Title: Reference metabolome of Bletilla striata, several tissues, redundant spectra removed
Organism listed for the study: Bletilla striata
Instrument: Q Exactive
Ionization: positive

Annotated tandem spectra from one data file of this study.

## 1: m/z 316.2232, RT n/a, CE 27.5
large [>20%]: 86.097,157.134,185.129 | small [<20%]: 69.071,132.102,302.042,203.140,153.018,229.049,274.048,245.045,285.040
Assigned ions: 185.129 C9H17N2O2+, 157.134 C8H17N2O+, 86.097 C5H12N+. C15H30N3O4+; most likely C15H29N3O4 as [M+H]+. No structure assigned.
Ranked candidates for C15H29N3O4 [M+H]+: Ala-Ile-Ile, CCC(C)C(NC(=O)C(NC(=O)C(C)N)C(C)CC)C(=O)O, p=0.08; Ala-Ile-Leu, CCC(C)C(NC(=O)C(C)N)C(=O)NC(CC(C)C)C(=O)O, p=0.06; Ala-Leu-Ile, CCC(C)C(NC(=O)C(CC(C)C)NC(=O)C(C)N)C(=O)O, p=0.05; Ala-Leu-Leu, CC(C)CC(NC(=O)C(CC(C)C)NC(=O)C(C)N)C(=O)O, p=0.03; none of these, p=0.78

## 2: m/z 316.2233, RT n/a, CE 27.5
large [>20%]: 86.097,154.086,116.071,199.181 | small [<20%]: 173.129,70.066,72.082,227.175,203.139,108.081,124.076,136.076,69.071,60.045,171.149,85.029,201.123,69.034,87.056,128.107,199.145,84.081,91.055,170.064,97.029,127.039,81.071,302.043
Peaks explained: 154.086 C8H12NO2+, 86.097 C5H12N+. C15H30N3O4+; most likely C15H29N3O4 as [M+H]+. No structure assigned.

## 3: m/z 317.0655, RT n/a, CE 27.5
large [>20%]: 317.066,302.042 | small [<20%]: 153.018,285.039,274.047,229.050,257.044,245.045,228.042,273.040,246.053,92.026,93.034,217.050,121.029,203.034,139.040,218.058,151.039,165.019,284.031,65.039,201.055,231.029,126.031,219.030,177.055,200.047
Main product ions: 285.039 C15H9O6+, 273.040 C14H9O6+, 245.045 C13H9O5+, 229.050 C13H9O4+, 153.018 C7H5O4+, 93.034 C6H5O+. The ion is C16H13O7+. Class: Flavonoids.

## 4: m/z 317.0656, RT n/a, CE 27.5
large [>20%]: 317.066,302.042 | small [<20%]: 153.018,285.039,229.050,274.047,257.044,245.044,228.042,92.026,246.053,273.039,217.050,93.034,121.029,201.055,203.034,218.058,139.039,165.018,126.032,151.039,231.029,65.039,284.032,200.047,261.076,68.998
Fragment formulas: 285.039 C15H9O6+, 257.044 C14H9O5+, 229.050 C13H9O4+, 153.018 C7H5O4+. The ion is C16H13O7+. Class: Flavonoids.

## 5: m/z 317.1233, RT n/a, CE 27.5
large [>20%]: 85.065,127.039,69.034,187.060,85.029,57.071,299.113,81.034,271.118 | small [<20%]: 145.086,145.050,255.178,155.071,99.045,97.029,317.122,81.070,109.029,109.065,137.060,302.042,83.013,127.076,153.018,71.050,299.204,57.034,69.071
Main product ions: 187.060 C8H11O5+, 127.039 C6H7O3+, 85.065 C5H9O+, 69.034 C4H5O+. The ion is C14H21O8+.

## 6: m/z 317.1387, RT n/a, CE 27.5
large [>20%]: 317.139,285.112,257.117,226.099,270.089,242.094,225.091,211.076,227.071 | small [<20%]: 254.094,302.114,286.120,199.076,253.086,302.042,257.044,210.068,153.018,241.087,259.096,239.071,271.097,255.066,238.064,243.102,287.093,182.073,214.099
Fragment formulas: 285.112 C17H17O4+, 257.117 C16H17O3+, 227.071 C14H11O3+, 225.091 C15H13O2+, 211.076 C14H11O2+, 199.076 C13H11O2+. C18H21O5+; most likely C18H20O5 as [M+H]+. No structure assigned.

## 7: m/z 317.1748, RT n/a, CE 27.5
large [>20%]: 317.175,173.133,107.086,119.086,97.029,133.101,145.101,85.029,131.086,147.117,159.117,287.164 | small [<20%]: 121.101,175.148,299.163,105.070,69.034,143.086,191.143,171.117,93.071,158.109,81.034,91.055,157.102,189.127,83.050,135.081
Main product ions: 173.133 C13H17+, 119.086 C9H11+, 107.086 C8H11+. Level 4: C19H24O4 | [M+H]+.

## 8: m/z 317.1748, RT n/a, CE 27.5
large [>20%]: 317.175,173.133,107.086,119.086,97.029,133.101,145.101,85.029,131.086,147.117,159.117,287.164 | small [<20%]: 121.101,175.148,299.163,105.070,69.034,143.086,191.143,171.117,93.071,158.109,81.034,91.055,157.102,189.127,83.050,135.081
Peaks explained: 173.133 C13H17+, 107.086 C8H11+. Best formula C19H24O4 as [M+H]+; not identified further.

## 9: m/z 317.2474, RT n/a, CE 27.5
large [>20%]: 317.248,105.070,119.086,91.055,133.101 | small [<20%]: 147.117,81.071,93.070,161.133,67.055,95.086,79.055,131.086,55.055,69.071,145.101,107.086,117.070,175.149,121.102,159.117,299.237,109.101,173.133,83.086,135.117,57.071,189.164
Fragment formulas: 147.117 C11H15+, 133.101 C10H13+, 119.086 C9H11+, 105.070 C8H9+, 91.055 C7H7+, 81.071 C6H9+. The ion is C21H33O2+.

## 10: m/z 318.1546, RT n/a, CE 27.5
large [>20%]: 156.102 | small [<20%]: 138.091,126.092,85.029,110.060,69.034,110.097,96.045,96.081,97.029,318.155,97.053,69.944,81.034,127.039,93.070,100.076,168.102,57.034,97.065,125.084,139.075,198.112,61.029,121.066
Fragments: 156.102 C8H14NO2+, 138.091 C8H12NO+. C14H24NO7+; most likely C14H23NO7 as [M+H]+. No structure assigned.

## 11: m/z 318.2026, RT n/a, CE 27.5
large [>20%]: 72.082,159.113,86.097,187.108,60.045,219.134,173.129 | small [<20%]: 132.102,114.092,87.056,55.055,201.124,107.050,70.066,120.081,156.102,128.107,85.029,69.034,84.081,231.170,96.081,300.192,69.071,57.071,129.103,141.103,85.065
Fragments: 219.134 C9H19N2O4+, 187.108 C8H15N2O3+, 159.113 C7H15N2O2+, 86.097 C5H12N+, 72.082 C4H10N+, 60.045 C2H6NO+. C14H28N3O5+; most likely C14H27N3O5 as [M+H]+. No structure assigned. Class: Polypeptides.
Ranked candidates for C14H27N3O5 [M+H]+: Val-Ser-Leu, CC(C)CC(NC(=O)C(CO)NC(=O)C(N)C(C)C)C(=O)O, p=0.30; Val-Ser-Ile, CCC(C)C(NC(=O)C(CO)NC(=O)C(N)C(C)C)C(=O)O, p=0.09; none of these, p=0.61

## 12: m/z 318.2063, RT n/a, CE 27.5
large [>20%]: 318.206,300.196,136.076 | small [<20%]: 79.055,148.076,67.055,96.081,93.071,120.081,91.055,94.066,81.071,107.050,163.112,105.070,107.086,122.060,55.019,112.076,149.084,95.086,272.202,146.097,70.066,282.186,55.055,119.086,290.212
Main product ions: 300.196 C19H26NO2+, 148.076 C9H10NO+, 136.076 C8H10NO+, 79.055 C6H7+. The ion is C19H28NO3+.

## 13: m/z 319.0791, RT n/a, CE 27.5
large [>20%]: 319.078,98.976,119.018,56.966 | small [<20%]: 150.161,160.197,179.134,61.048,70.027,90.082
Unknown.

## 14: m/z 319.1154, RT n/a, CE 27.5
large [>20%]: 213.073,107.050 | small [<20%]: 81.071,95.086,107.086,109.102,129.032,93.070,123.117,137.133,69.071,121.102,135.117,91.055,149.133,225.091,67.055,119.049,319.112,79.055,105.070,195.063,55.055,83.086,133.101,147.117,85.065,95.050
Main product ions: 213.073 C8H14NaO5+, 107.050 C7H7O+, 81.071 C6H9+. C15H20NaO6+; most likely C15H20O6 as [M+Na]+. No structure assigned.

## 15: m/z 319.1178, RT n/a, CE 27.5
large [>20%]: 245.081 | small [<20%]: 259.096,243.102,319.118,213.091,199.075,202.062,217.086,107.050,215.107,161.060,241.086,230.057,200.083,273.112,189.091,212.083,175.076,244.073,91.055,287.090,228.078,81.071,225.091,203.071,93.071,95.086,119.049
Fragment formulas: 259.096 C15H15O4+, 245.081 C14H13O4+, 243.102 C15H15O3+. The ion is C17H19O6+.

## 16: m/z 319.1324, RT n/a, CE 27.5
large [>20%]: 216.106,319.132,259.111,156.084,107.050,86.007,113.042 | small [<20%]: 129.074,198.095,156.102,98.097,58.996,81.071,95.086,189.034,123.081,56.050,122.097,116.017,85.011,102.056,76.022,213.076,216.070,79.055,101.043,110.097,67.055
Peaks explained: 259.111 C11H19N2O3S+, 216.106 C10H18NO2S+, 156.084 C8H14NS+. C13H23N2O5S+; most likely C13H22N2O5S as [M+H]+. No structure assigned. Class: Carboxylic acids and derivatives.

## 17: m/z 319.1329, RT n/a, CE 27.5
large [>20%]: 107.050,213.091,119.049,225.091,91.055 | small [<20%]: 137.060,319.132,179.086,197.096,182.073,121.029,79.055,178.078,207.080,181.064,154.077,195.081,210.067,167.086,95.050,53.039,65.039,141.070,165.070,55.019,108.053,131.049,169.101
Assigned ions: 213.091 C14H13O2+, 107.050 C7H7O+. The ion is C21H19O3+.

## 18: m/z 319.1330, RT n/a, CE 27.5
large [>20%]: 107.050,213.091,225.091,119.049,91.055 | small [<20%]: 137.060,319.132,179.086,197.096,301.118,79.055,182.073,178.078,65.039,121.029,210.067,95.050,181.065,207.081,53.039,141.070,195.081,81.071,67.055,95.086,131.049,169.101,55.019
Assigned ions: 225.091 C15H13O2+, 213.091 C14H13O2+, 119.049 C8H7O+, 107.050 C7H7O+. The ion is C21H19O3+.

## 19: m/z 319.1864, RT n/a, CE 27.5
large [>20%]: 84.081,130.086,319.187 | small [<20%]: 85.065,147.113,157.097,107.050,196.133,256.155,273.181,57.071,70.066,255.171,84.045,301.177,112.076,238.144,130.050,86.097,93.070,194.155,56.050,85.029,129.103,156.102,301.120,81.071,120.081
Fragments: 130.086 C6H12NO2+, 84.081 C5H10N+. C14H27N2O6+; most likely C14H26N2O6 as [M+H]+. No structure assigned.

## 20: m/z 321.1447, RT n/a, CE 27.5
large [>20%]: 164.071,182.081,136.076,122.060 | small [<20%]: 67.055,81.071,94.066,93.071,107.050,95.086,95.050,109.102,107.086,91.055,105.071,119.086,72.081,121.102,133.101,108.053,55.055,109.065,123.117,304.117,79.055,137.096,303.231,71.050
The ion is C16H21N2O5+.

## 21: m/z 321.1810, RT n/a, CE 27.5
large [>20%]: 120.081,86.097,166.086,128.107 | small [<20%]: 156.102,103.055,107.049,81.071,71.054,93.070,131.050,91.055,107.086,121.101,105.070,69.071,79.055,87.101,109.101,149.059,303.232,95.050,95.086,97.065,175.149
Assigned ions: 120.081 C8H10N+, 86.097 C5H12N+. C17H25N2O4+; most likely C17H24N2O4 as [M+H]+. No structure assigned. Class: Carboxylic acids and derivatives.
Ranked candidates for C17H24N2O4 [M+H]+: CC(=O)NC(CC(C)C)C(=O)NC(Cc1ccccc1)C(=O)O, p=0.20; CCC(C)C(NC(C)=O)C(=O)NC(Cc1ccccc1)C(=O)O (in silico), p=0.16; none of these, p=0.64

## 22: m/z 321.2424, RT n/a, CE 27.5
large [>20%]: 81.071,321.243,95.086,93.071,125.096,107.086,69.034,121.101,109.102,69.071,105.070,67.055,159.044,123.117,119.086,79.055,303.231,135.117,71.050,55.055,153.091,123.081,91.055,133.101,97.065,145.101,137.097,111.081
Peaks explained: 125.096 C8H13O+, 107.086 C8H11+, 95.086 C7H11+, 93.071 C7H9+, 81.071 C6H9+, 69.034 C4H5O+. The ion is C20H33O3+.
